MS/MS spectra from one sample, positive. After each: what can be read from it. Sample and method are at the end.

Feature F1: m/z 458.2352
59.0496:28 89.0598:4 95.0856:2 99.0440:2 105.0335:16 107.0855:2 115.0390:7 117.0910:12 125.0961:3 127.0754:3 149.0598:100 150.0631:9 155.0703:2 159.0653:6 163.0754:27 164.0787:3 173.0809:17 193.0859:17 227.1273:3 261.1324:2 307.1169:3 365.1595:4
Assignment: C22H36NO9+; most likely C22H32O9 as [M+NH4]+. No structure assigned. RT = 3.4 min.
Fragment ions: 59.0496 C3H7O+; 89.0598 C4H9O2+; 105.0335 C7H5O+; 115.0390 C5H7O3+; 117.0910 C6H13O2+; 149.0598 C9H9O2+; 159.0653 C7H11O4+; 163.0754 C10H11O2+; 173.0809 C8H13O4+; 193.0859 C11H13O3+

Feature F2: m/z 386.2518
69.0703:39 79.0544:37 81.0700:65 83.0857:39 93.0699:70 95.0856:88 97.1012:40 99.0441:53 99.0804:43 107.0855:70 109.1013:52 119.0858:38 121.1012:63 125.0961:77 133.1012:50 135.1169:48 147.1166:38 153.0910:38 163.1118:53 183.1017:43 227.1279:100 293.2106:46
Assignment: Tentative composition C20H36NO6+. This ion alone may not settle the call. RT = 3.7 min.
Fragment ions: 69.0703 C5H9+; 79.0544 C6H7+; 81.0700 C6H9+; 83.0857 C6H11+; 93.0699 C7H9+; 95.0856 C7H11+; 97.1012 C7H13+; 99.0441 C5H7O2+; 99.0804 C6H11O+; 107.0855 C8H11+; 109.1013 C8H13+; 119.0858 C9H11+; 121.1012 C9H13+; 125.0961 C8H13O+; 133.1012 C10H13+; 135.1169 C10H15+; 147.1166 C11H15+; 153.0910 C9H13O2+; 163.1118 C11H15O+; 183.1017 C10H15O3+; 227.1279 C12H19O4+; 293.2106 C18H29O3+

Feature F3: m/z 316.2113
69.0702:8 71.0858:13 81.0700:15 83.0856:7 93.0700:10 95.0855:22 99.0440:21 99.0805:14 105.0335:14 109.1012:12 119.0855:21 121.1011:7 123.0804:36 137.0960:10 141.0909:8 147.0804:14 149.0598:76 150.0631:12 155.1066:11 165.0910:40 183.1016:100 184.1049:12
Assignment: C16H30NO5+; most likely C16H26O5 as [M+NH4]+. No structure assigned. RT = 3.4 min.
Fragment ions: 69.0702 C5H9+; 71.0858 C5H11+; 81.0700 C6H9+; 83.0856 C6H11+; 93.0700 C7H9+; 95.0855 C7H11+; 99.0440 C5H7O2+; 99.0805 C6H11O+; 105.0335 C7H5O+; 109.1012 C8H13+; 119.0855 C9H11+; 121.1011 C9H13+; 123.0804 C8H11O+; 137.0960 C9H13O+; 141.0909 C8H13O2+; 147.0804 C10H11O+; 149.0598 C9H9O2+; 155.1066 C9H15O2+; 165.0910 C10H13O2+; 183.1016 C10H15O3+

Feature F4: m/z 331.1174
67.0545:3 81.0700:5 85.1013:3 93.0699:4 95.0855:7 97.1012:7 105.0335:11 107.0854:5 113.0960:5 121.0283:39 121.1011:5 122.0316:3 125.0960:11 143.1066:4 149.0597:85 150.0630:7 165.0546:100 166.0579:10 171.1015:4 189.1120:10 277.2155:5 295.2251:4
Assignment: C18H19O6+; most likely C18H18O6 as [M+H]+. No structure assigned. RT = 3.3 min.
Candidates for C18H18O6 [M+H]+, with the chance of each: 15% O=C(OCCOCCOC(=O)c1ccc(O)cc1)c1ccccc1 (in silico); 3% O=C(OCCOCCOC(=O)c1ccccc1O)c1ccccc1 (in silico); 82% other
Fragment ions: 81.0700 C6H9+; 95.0855 C7H11+; 97.1012 C7H13+; 105.0335 C7H5O+; 107.0854 C8H11+; 113.0960 C7H13O+; 121.0283 C7H5O2+; 121.1011 C9H13+; 125.0960 C8H13O+; 149.0597 C9H9O2+; 165.0546 C9H9O3+

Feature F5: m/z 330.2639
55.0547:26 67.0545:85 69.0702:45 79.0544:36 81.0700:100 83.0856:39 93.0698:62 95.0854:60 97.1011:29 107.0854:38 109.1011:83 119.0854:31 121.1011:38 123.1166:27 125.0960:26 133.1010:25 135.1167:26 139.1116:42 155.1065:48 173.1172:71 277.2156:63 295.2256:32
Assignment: C18H36NO4+; most likely C18H32O4 as [M+NH4]+. No structure assigned. RT = 3.7 min.
Fragment ions: 55.0547 C4H7+; 67.0545 C5H7+; 69.0702 C5H9+; 79.0544 C6H7+; 81.0700 C6H9+; 83.0856 C6H11+; 93.0698 C7H9+; 95.0854 C7H11+; 97.1011 C7H13+; 107.0854 C8H11+; 109.1011 C8H13+; 119.0854 C9H11+; 121.1011 C9H13+; 123.1166 C9H15+; 125.0960 C8H13O+; 133.1010 C10H13+; 135.1167 C10H15+; 139.1116 C9H15O+; 155.1065 C9H15O2+; 173.1172 C9H17O3+; 277.2156 C18H29O2+; 295.2256 C18H31O3+

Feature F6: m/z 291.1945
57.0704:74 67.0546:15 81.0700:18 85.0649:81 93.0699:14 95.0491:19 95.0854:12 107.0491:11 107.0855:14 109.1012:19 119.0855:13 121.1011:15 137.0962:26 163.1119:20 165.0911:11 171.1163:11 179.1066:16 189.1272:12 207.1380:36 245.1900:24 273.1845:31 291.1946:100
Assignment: Composition C18H27O3+; not identified further. RT = 3.7 min.
Fragment ions: 57.0704 C4H9+; 67.0546 C5H7+; 81.0700 C6H9+; 85.0649 C5H9O+; 93.0699 C7H9+; 95.0491 C6H7O+; 95.0854 C7H11+; 107.0491 C7H7O+; 107.0855 C8H11+; 109.1012 C8H13+; 119.0855 C9H11+; 121.1011 C9H13+; 137.0962 C9H13O+; 163.1119 C11H15O+; 165.0911 C10H13O2+; 171.1163 C13H15+; 179.1066 C11H15O2+; 189.1272 C13H17O+; 207.1380 C13H19O2+; 245.1900 C17H25O+; 273.1845 C18H25O2+; 291.1946 C18H27O3+ precursor

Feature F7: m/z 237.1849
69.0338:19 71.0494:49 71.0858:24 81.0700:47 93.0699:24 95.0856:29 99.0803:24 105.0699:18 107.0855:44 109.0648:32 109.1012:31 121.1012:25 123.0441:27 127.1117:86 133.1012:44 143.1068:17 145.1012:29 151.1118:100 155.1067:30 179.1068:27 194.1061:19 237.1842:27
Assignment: Composition C15H25O2+; not identified further. RT = 3.6 min.
Fragment ions: 69.0338 C4H5O+; 71.0494 C4H7O+; 71.0858 C5H11+; 81.0700 C6H9+; 93.0699 C7H9+; 95.0856 C7H11+; 99.0803 C6H11O+; 105.0699 C8H9+; 107.0855 C8H11+; 109.0648 C7H9O+; 109.1012 C8H13+; 121.1012 C9H13+; 123.0441 C7H7O2+; 127.1117 C8H15O+; 133.1012 C10H13+; 143.1068 C8H15O2+; 151.1118 C10H15O+; 155.1067 C9H15O2+; 179.1068 C11H15O2+; 237.1842 C15H25O2+ precursor

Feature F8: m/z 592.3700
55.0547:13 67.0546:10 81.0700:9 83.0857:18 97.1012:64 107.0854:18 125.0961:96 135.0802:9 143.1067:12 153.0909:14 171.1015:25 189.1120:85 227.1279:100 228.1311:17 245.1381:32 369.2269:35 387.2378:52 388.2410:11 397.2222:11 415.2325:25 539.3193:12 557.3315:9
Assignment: C29H54NO11+; most likely C29H50O11 as [M+NH4]+. No structure assigned. RT = 3.6 min.
Fragment ions: 55.0547 C4H7+; 67.0546 C5H7+; 81.0700 C6H9+; 83.0857 C6H11+; 97.1012 C7H13+; 107.0854 C8H11+; 125.0961 C8H13O+; 135.0802 C9H11O+; 143.1067 C8H15O2+; 153.0909 C9H13O2+; 171.1015 C9H15O3+; 189.1120 C9H17O4+; 227.1279 C12H19O4+; 245.1381 C12H21O5+; 369.2269 C20H33O6+; 387.2378 C20H35O7+; 415.2325 C21H35O8+; 539.3193 C29H47O9+; 557.3315 C29H49O10+

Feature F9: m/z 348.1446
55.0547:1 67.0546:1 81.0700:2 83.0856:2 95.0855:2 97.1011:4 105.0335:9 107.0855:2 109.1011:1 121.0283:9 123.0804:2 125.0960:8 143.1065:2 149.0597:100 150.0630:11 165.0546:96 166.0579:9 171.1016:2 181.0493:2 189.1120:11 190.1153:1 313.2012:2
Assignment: C18H22NO6+; most likely C18H18O6 as [M+NH4]+. No structure assigned. RT = 3.4 min.
Candidates for C18H18O6 [M+NH4]+, with the chance of each: 6% O=C(OCCOCCOC(=O)c1ccc(O)cc1)c1ccccc1 (in silico); 4% O=C(OCCOCCOC(=O)c1ccccc1O)c1ccccc1 (in silico); 90% other
Fragment ions: 105.0335 C7H5O+; 121.0283 C7H5O2+; 125.0960 C8H13O+; 149.0597 C9H9O2+; 165.0546 C9H9O3+; 189.1120 C9H17O4+

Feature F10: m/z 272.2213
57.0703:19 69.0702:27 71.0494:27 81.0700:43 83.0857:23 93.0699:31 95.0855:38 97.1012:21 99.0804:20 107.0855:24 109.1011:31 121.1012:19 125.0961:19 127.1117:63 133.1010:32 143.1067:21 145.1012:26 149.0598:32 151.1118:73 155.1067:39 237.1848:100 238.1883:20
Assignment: C15H30NO3+; most likely C15H26O3 as [M+NH4]+. No structure assigned. RT = 3.5 min.
Fragment ions: 57.0703 C4H9+; 69.0702 C5H9+; 71.0494 C4H7O+; 81.0700 C6H9+; 83.0857 C6H11+; 93.0699 C7H9+; 95.0855 C7H11+; 97.1012 C7H13+; 99.0804 C6H11O+; 107.0855 C8H11+; 109.1011 C8H13+; 121.1012 C9H13+; 125.0961 C8H13O+; 127.1117 C8H15O+; 133.1010 C10H13+; 143.1067 C8H15O2+; 145.1012 C11H13+; 155.1067 C9H15O2+; 237.1848 C15H25O2+

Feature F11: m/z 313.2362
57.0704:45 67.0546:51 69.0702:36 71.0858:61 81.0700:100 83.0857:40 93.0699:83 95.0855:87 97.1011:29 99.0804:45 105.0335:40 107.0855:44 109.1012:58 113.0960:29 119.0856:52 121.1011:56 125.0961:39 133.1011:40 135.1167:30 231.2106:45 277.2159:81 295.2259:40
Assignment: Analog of FA 18:3;O; mass difference +18.0106, +H2O. That gives C18H33O4+. The link is tentative. RT = 3.4 min.
Fragment ions: 57.0704 C4H9+; 67.0546 C5H7+; 69.0702 C5H9+; 71.0858 C5H11+; 81.0700 C6H9+; 83.0857 C6H11+; 93.0699 C7H9+; 95.0855 C7H11+; 97.1011 C7H13+; 99.0804 C6H11O+; 107.0855 C8H11+; 109.1012 C8H13+; 113.0960 C7H13O+; 119.0856 C9H11+; 121.1011 C9H13+; 125.0961 C8H13O+; 133.1011 C10H13+; 135.1167 C10H15+; 277.2159 C18H29O2+; 295.2259 C18H31O3+

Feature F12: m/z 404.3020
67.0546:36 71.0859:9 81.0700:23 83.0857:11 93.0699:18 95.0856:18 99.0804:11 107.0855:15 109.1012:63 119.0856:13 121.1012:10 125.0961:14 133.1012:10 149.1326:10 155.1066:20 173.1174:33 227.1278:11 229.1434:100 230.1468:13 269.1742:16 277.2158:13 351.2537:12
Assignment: C21H42NO6+; most likely C21H38O6 as [M+NH4]+. No structure assigned. RT = 3.5 min.
Fragment ions: 67.0546 C5H7+; 71.0859 C5H11+; 81.0700 C6H9+; 83.0857 C6H11+; 93.0699 C7H9+; 95.0856 C7H11+; 99.0804 C6H11O+; 107.0855 C8H11+; 109.1012 C8H13+; 119.0856 C9H11+; 121.1012 C9H13+; 125.0961 C8H13O+; 133.1012 C10H13+; 149.1326 C11H17+; 155.1066 C9H15O2+; 173.1174 C9H17O3+; 229.1434 C12H21O4+; 277.2158 C18H29O2+; 351.2537 C21H35O4+

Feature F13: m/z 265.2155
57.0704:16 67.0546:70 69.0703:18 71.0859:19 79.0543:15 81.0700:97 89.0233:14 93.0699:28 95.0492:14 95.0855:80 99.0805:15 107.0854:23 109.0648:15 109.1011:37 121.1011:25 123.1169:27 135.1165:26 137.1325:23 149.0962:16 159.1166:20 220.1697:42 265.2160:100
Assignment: Composition C17H29O2+; not identified further. RT = 3.5 min.
Fragment ions: 57.0704 C4H9+; 67.0546 C5H7+; 69.0703 C5H9+; 71.0859 C5H11+; 79.0543 C6H7+; 81.0700 C6H9+; 93.0699 C7H9+; 95.0492 C6H7O+; 95.0855 C7H11+; 99.0805 C6H11O+; 107.0854 C8H11+; 109.0648 C7H9O+; 109.1011 C8H13+; 121.1011 C9H13+; 123.1169 C9H15+; 135.1165 C10H15+; 137.1325 C10H17+; 149.0962 C10H13O+; 265.2160 C17H29O2+ precursor

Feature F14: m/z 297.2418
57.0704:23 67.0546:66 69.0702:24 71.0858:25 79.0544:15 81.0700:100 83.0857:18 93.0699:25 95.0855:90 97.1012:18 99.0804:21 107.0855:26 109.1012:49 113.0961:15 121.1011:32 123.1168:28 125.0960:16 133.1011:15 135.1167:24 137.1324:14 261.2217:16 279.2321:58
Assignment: Composition C18H33O3+; not identified further. RT = 3.4 min.
Fragment ions: 57.0704 C4H9+; 67.0546 C5H7+; 69.0702 C5H9+; 71.0858 C5H11+; 79.0544 C6H7+; 81.0700 C6H9+; 83.0857 C6H11+; 93.0699 C7H9+; 95.0855 C7H11+; 97.1012 C7H13+; 99.0804 C6H11O+; 107.0855 C8H11+; 109.1012 C8H13+; 113.0961 C7H13O+; 121.1011 C9H13+; 123.1168 C9H15+; 125.0960 C8H13O+; 133.1011 C10H13+; 135.1167 C10H15+; 137.1324 C10H17+; 261.2217 C18H29O+; 279.2321 C18H31O2+

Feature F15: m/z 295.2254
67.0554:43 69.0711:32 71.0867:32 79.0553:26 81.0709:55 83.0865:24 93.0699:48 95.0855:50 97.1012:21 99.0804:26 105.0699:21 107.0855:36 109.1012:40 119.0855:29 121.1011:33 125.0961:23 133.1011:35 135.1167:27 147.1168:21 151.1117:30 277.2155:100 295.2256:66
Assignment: Tentative composition C18H31O3+. RT = 3.7 min.
Fragment ions: 67.0554 C5H7+; 69.0711 C5H9+; 71.0867 C5H11+; 79.0553 C6H7+; 81.0709 C6H9+; 83.0865 C6H11+; 93.0699 C7H9+; 95.0855 C7H11+; 97.1012 C7H13+; 99.0804 C6H11O+; 105.0699 C8H9+; 107.0855 C8H11+; 109.1012 C8H13+; 119.0855 C9H11+; 121.1011 C9H13+; 125.0961 C8H13O+; 133.1011 C10H13+; 135.1167 C10H15+; 147.1168 C11H15+; 151.1117 C10H15O+; 277.2155 C18H29O2+; 295.2256 C18H31O3+ precursor

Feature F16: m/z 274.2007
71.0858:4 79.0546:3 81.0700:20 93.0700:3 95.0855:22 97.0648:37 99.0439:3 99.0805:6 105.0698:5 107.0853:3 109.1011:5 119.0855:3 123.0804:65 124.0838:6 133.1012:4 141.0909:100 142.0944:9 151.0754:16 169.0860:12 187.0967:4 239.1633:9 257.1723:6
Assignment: C14H28NO4+; most likely C14H24O4 as [M+NH4]+. No structure assigned. RT = 3.6 min.
Fragment ions: 81.0700 C6H9+; 95.0855 C7H11+; 97.0648 C6H9O+; 99.0805 C6H11O+; 105.0698 C8H9+; 109.1011 C8H13+; 123.0804 C8H11O+; 141.0909 C8H13O2+; 239.1633 C14H23O3+

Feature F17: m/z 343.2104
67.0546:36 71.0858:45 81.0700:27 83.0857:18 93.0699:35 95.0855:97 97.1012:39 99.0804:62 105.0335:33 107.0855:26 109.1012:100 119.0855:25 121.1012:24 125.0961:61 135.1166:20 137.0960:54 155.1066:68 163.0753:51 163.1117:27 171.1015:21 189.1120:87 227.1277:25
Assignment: Composition C18H31O6+; not identified further. RT = 3.7 min.
Fragment ions: 67.0546 C5H7+; 71.0858 C5H11+; 81.0700 C6H9+; 83.0857 C6H11+; 93.0699 C7H9+; 95.0855 C7H11+; 97.1012 C7H13+; 99.0804 C6H11O+; 105.0335 C7H5O+; 107.0855 C8H11+; 109.1012 C8H13+; 119.0855 C9H11+; 121.1012 C9H13+; 125.0961 C8H13O+; 135.1166 C10H15+; 137.0960 C9H13O+; 155.1066 C9H15O2+; 163.0753 C10H11O2+; 163.1117 C11H15O+; 171.1015 C9H15O3+; 189.1120 C9H17O4+; 227.1277 C12H19O4+

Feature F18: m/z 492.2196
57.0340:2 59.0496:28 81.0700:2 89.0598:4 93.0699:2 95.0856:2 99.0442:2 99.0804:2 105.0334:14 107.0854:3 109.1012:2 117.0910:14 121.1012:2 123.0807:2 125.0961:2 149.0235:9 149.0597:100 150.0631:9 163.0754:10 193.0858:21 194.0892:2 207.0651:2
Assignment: C25H34NO9+; most likely C25H30O9 as [M+NH4]+. No structure assigned. RT = 3.6 min.
Fragment ions: 59.0496 C3H7O+; 89.0598 C4H9O2+; 105.0334 C7H5O+; 117.0910 C6H13O2+; 149.0235 C8H5O3+; 149.0597 C9H9O2+; 163.0754 C10H11O2+; 193.0858 C11H13O3+

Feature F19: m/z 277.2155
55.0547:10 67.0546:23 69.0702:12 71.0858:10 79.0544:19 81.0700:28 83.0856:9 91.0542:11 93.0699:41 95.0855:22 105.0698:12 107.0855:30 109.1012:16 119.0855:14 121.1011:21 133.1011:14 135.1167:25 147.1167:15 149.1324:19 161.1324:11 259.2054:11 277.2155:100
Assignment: Composition C18H29O2+; not identified further. RT = 3.7 min.
Fragment ions: 55.0547 C4H7+; 67.0546 C5H7+; 69.0702 C5H9+; 71.0858 C5H11+; 79.0544 C6H7+; 81.0700 C6H9+; 83.0856 C6H11+; 91.0542 C7H7+; 93.0699 C7H9+; 95.0855 C7H11+; 105.0698 C8H9+; 107.0855 C8H11+; 109.1012 C8H13+; 119.0855 C9H11+; 121.1011 C9H13+; 133.1011 C10H13+; 135.1167 C10H15+; 147.1167 C11H15+; 149.1324 C11H17+; 161.1324 C12H17+; 259.2054 C18H27O+; 277.2155 C18H29O2+ precursor

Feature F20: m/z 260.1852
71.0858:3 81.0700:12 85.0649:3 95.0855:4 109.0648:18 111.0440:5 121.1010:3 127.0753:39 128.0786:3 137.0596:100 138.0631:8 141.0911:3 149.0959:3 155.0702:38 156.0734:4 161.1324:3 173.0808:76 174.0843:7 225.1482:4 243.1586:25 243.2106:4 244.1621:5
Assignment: C13H26NO4+; most likely C13H22O4 as [M+NH4]+. No structure assigned. RT = 3.5 min.
Fragment ions: 81.0700 C6H9+; 95.0855 C7H11+; 109.0648 C7H9O+; 111.0440 C6H7O2+; 127.0753 C7H11O2+; 137.0596 C8H9O2+; 173.0808 C8H13O4+; 225.1482 C13H21O3+; 243.1586 C13H23O4+

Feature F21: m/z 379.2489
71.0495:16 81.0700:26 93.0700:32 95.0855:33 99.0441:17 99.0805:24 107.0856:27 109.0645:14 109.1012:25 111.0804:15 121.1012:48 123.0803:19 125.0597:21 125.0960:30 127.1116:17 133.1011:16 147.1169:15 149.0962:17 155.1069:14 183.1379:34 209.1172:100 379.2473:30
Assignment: Composition C22H35O5+; not identified further. RT = 3.4 min.
Fragment ions: 71.0495 C4H7O+; 81.0700 C6H9+; 93.0700 C7H9+; 95.0855 C7H11+; 99.0441 C5H7O2+; 99.0805 C6H11O+; 107.0856 C8H11+; 109.0645 C7H9O+; 109.1012 C8H13+; 111.0804 C7H11O+; 121.1012 C9H13+; 123.0803 C8H11O+; 125.0597 C7H9O2+; 125.0960 C8H13O+; 127.1116 C8H15O+; 133.1011 C10H13+; 147.1169 C11H15+; 149.0962 C10H13O+; 155.1069 C9H15O2+; 183.1379 C11H19O2+; 209.1172 C12H17O3+; 379.2473 C22H35O5+ precursor

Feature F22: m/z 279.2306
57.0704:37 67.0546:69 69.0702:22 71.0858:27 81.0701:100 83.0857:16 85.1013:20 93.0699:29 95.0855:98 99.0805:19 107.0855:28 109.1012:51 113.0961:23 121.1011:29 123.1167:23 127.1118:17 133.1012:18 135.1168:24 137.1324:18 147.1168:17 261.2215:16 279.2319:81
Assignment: Composition C18H31O2+; not identified further. RT = 3.7 min.
Fragment ions: 57.0704 C4H9+; 67.0546 C5H7+; 69.0702 C5H9+; 71.0858 C5H11+; 81.0701 C6H9+; 83.0857 C6H11+; 85.1013 C6H13+; 93.0699 C7H9+; 95.0855 C7H11+; 99.0805 C6H11O+; 107.0855 C8H11+; 109.1012 C8H13+; 113.0961 C7H13O+; 121.1011 C9H13+; 123.1167 C9H15+; 127.1118 C8H15O+; 133.1012 C10H13+; 135.1168 C10H15+; 137.1324 C10H17+; 147.1168 C11H15+; 261.2215 C18H29O+; 279.2319 C18H31O2+ precursor

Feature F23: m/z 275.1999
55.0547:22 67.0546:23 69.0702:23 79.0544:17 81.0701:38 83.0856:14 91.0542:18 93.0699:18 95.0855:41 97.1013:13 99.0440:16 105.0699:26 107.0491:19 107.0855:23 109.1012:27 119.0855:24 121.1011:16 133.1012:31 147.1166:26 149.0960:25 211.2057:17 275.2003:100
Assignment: Composition C18H27O2+; not identified further. May be an in-source fragment. RT = 3.5 min.
Fragment ions: 55.0547 C4H7+; 67.0546 C5H7+; 69.0702 C5H9+; 79.0544 C6H7+; 81.0701 C6H9+; 83.0856 C6H11+; 91.0542 C7H7+; 93.0699 C7H9+; 95.0855 C7H11+; 97.1013 C7H13+; 99.0440 C5H7O2+; 105.0699 C8H9+; 107.0491 C7H7O+; 107.0855 C8H11+; 109.1012 C8H13+; 119.0855 C9H11+; 121.1011 C9H13+; 133.1012 C10H13+; 147.1166 C11H15+; 149.0960 C10H13O+; 275.2003 C18H27O2+ precursor

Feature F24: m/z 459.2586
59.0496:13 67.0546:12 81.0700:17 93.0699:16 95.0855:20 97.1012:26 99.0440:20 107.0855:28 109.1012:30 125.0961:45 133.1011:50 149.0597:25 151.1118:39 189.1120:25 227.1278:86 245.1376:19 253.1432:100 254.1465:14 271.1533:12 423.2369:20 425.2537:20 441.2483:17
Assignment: Composition C23H39O9+; not identified further. RT = 3.3 min.
Fragment ions: 59.0496 C3H7O+; 67.0546 C5H7+; 81.0700 C6H9+; 93.0699 C7H9+; 95.0855 C7H11+; 97.1012 C7H13+; 99.0440 C5H7O2+; 107.0855 C8H11+; 109.1012 C8H13+; 125.0961 C8H13O+; 133.1011 C10H13+; 149.0597 C9H9O2+; 151.1118 C10H15O+; 189.1120 C9H17O4+; 227.1278 C12H19O4+; 245.1376 C12H21O5+; 253.1432 C14H21O4+; 271.1533 C14H23O5+; 423.2369 C23H35O7+; 441.2483 C23H37O8+

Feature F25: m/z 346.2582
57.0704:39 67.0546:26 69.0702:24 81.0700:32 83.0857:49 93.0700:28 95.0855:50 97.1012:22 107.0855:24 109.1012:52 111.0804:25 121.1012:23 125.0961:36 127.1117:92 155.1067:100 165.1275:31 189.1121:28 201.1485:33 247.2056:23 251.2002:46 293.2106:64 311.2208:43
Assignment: Tentative composition C18H36NO5+. RT = 3.6 min.
Fragment ions: 57.0704 C4H9+; 67.0546 C5H7+; 69.0702 C5H9+; 81.0700 C6H9+; 83.0857 C6H11+; 93.0700 C7H9+; 95.0855 C7H11+; 97.1012 C7H13+; 107.0855 C8H11+; 109.1012 C8H13+; 111.0804 C7H11O+; 121.1012 C9H13+; 125.0961 C8H13O+; 127.1117 C8H15O+; 155.1067 C9H15O2+; 165.1275 C11H17O+; 189.1121 C9H17O4+; 201.1485 C11H21O3+; 247.2056 C17H27O+; 251.2002 C16H27O2+; 293.2106 C18H29O3+; 311.2208 C18H31O4+

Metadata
Organism: Homo sapiens
Acquired on: Q Exactive
Method: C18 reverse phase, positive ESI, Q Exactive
Material: oral cavity swab
Time: day 8
Extract: ethanol-water (9:1)
Tags: SEED, untargeted metabolomics, fecal
